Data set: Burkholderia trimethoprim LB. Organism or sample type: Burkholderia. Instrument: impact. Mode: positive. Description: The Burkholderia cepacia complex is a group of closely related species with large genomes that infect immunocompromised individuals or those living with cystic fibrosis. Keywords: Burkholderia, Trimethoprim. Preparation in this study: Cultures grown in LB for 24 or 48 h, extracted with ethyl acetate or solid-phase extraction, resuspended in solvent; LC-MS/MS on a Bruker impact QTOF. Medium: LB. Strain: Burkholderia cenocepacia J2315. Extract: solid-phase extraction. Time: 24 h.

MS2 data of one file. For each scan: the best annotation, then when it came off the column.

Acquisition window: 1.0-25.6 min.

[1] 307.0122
123.0264 6
171.0295 8 C8H11S2+
184.0020 6
199.0252 32 C9H11OS2+
211.9975 32
213.0029 15
214.0103 7
227.0200 15 C10H11O2S2+
230.9621 8
245.9846 20 C9H10O2S3+•
261.0082 100 C10H13O2S3+
262.0115 15
263.0058 10
289.0032 7 C11H13O3S3+
[M+H]+ of C11H14O4S3; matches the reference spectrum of CSc1c(O)c(SC)c(SC)c(O)c1CC(=O)O. Elutes at 7.0 min.

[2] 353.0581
144.0444 100 C9H6NO+
145.0479 11
164.0168 17 C8H6NOS+
189.9961 31
192.0115 22 C9H6NO2S+
208.0071 8 C9H6NO3S+
210.0224 25 C9H8NO3S+
217.9914 47
236.0020 55 C10H6NO4S+
254.0122 14
275.0844 8
293.0426 15
325.0144 10
353.0598 87 C18H13N2O4S+ precursor
Likely formula C18H12N2O4S ([M+H]+, ion C18H13N2O4S+). Elutes at 8.3 min.

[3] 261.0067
123.0260 21 C7H7S+
124.0338 23 C7H8S+•
171.0302 15 C8H11S2+
184.0009 24 C8H8OS2+•
185.0083 13 C8H9OS2+
198.9884 15 C8H7O2S2+
199.0249 77 C9H11OS2+
211.9963 67 C9H8O2S2+•
213.0033 35 C9H9O2S2+
214.0107 16
227.0196 62 C10H11O2S2+
230.9605 48 C8H7O2S3+
245.9842 38 C9H10O2S3+•
261.0074 100 C10H13O2S3+ precursor
Composition C10H13O2S3+; not identified further. Likely class: Organooxygen compounds. Elutes at 7.4 min.

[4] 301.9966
179.9944 9 C8H6NS2+
190.0326 9 C10H8NOS+
207.9895 11 C9H6NOS2+
208.9970 27 C9H7NOS2+•
210.0042 17 C9H8NOS2+
212.0198 9 C9H10NOS2+
222.0049 68 C10H8NOS2+
223.0106 15
240.9692 7
255.9929 100 C10H10NOS3+
256.9953 13
257.9895 9
283.9883 24
301.9985 16 C11H12NO3S3+ precursor
Likely formula C11H11NO3S3 ([M+H]+, ion C11H12NO3S3+). Elutes at 7.2 min.

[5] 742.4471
70.0639 23
86.0957 16 C5H12N+
120.0809 11 C8H10N+
127.0866 25 C6H11N2O+
155.0818 45 C7H11N2O2+
183.1498 78 C10H19N2O+
211.1447 76 C11H19N2O2+
217.1341 13 C13H17N2O+
231.1707 20 C11H23N2O3+
245.1297 13
284.1397 24 C16H18N3O2+
302.1513 13 C18H22O4+•
324.2297 14
742.4492 100 C38H60N7O8+ precursor
Likely formula C38H59N7O8 ([M+H]+, ion C38H60N7O8+). Likely class: Polypeptides. Elutes at 6.9 min.
Structure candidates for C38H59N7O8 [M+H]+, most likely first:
  CCC(C)C(NC(=O)C(NC(=O)C1CCCN1C(=O)C(Cc1ccccc1)NC(=O)C1CCCN1C(=O)CN)C(C)CC)C(=O)NC(C(=O)O)C(C)C (0.48)
  CCC(C)C(NC(=O)C1CCCN1C(=O)C(Cc1ccccc1)NC(=O)C1CCCN1C(=O)CN)C(=O)NC(CC(C)C)C(=O)NC(C(=O)O)C(C)C (0.12)
  other (0.40)

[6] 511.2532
70.0639 18
86.0954 5
130.0653 18 C9H8N+
227.1187 100 C14H15N2O+
228.1212 15
229.1551 22 C11H21N2O3+
255.1141 90
256.1175 14
283.1084 54 C16H15N2O3+
284.1111 10
380.1623 14
381.1621 5
Likely formula C27H34N4O6 ([M+H]+, ion C27H35N4O6+). Elutes at 7.2 min.

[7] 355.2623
93.0706 5 C7H9+
105.0694 7 C8H9+
107.0853 10 C8H11+
109.1003 5 C8H13+
116.0711 6
119.0853 7 C9H11+
121.1002 5
131.0850 6 C10H11+
133.1020 6 C10H13+
145.1008 10 C11H13+
147.1171 6 C11H15+
159.1168 12 C12H15+
355.2649 100 C24H35O2+ precursor
Composition C24H35O2+; not identified further. Elutes at 9.0 min.
Structure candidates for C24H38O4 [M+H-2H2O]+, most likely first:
  Apocholic acid, CC(CCC(=O)O)C1CCC2=C3CCC4CC(O)CCC4(C)C3CC(O)C21C (0.18)
  7alpha,12alpha-Dihydroxy-5beta-chol-3-en-24-oic Acid, CC(CCC(=O)O)C1CCC2C3C(O)CC4C=CCCC4(C)C3CC(O)C12C (0.06)
  CC(CCC(=O)O)=C1CCC2C3C(O)CC4CC(O)CCC4(C)C3CCC12C (0.04)
  other (0.72)

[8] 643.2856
70.0637 8
227.0199 5
245.1135 100
246.1167 11
261.0071 38
262.0099 5
263.0037 4
342.1800 7
455.2660 5
583.3227 5 C31H41F2N6O3+
643.2838 11 C32H41F2N6O4S+ precursor
Ion C32H41F2N6O4S+; neutral C32H40F2N6O4S, RDBE 15; structure open. Elutes at 8.1 min.

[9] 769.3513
70.0638 5
86.0952 2
116.0702 3 C5H10NO2+
211.1460 3
226.1192 4 C10H16N3O3+
229.1532 3
233.1295 2
340.1623 4
398.1700 3
509.2389 3
626.2955 3
672.3000 9 C34H43N5NaO8+
673.3046 3
769.3518 100 C39H50N6NaO9+ precursor
Likely formula C39H50N6O9 ([M+Na]+, ion C39H50N6NaO9+). Likely class: Polypeptides. Another ion of the same compound would help confirm this. Elutes at 7.0 min.

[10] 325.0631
197.9783 5
199.0252 12
211.9952 7
227.0169 6 C13H7O2S+
246.0448 7
251.0650 11
261.0088 21
279.0585 98 C16H11N2OS+
280.0623 18
289.0010 9
307.0530 21 C17H11N2O2S+
325.0640 100 C17H13N2O3S+ precursor
Likely formula C17H12N2O3S ([M+H]+, ion C17H13N2O3S+). Elutes at 7.5 min.

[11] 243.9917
70.0638 5
120.0805 6 C8H10N+
152.0173 5 C7H6NOS+
181.9736 7 C7H4NOS2+
185.9499 8 C6H4NS3+
196.9977 7
213.9454 93 C7H4NOS3+
214.9489 8
215.9418 9
228.9696 53
229.9742 6
230.9649 7
243.9927 100 C9H10NOS3+ precursor
Likely formula C9H9NOS3 ([M+H]+, ion C9H10NOS3+). Elutes at 7.4 min.
Structure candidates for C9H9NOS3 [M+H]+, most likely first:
  CSc1nc2ccc(O)c(SC)c2s1 (in silico) (0.08)
  CSc1cc(O)c2nc(SC)sc2c1 (in silico) (0.05)
  CSc1nc2c(SC)cc(O)cc2s1 (in silico) (0.03)
  other (0.84)

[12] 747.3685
70.0639 30
86.0957 21 C5H12N+
116.0705 13 C5H10NO2+
136.0756 7 C8H10NO+
233.1291 100 C13H17N2O2+
234.1323 14
261.1241 28 C14H17N2O3+
279.1349 11
376.1870 53 C19H26N3O5+
377.1904 11
604.3137 5 C33H42N5O6+
632.3069 31 C34H42N5O7+
633.3104 11
747.3693 23 C39H51N6O9+ precursor
Likely formula C39H50N6O9 ([M+H]+, ion C39H51N6O9+). Elutes at 6.9 min.
Structure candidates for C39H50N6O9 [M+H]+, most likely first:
  CC(C)CC(NC(=O)C(Cc1ccccc1)NC(=O)C1CCC(=O)N1)C(=O)N1CCCC1C(=O)NC(Cc1ccc(O)cc1)C(=O)N1CCCC1C(=O)O (in silico) (0.16)
  other (0.84)
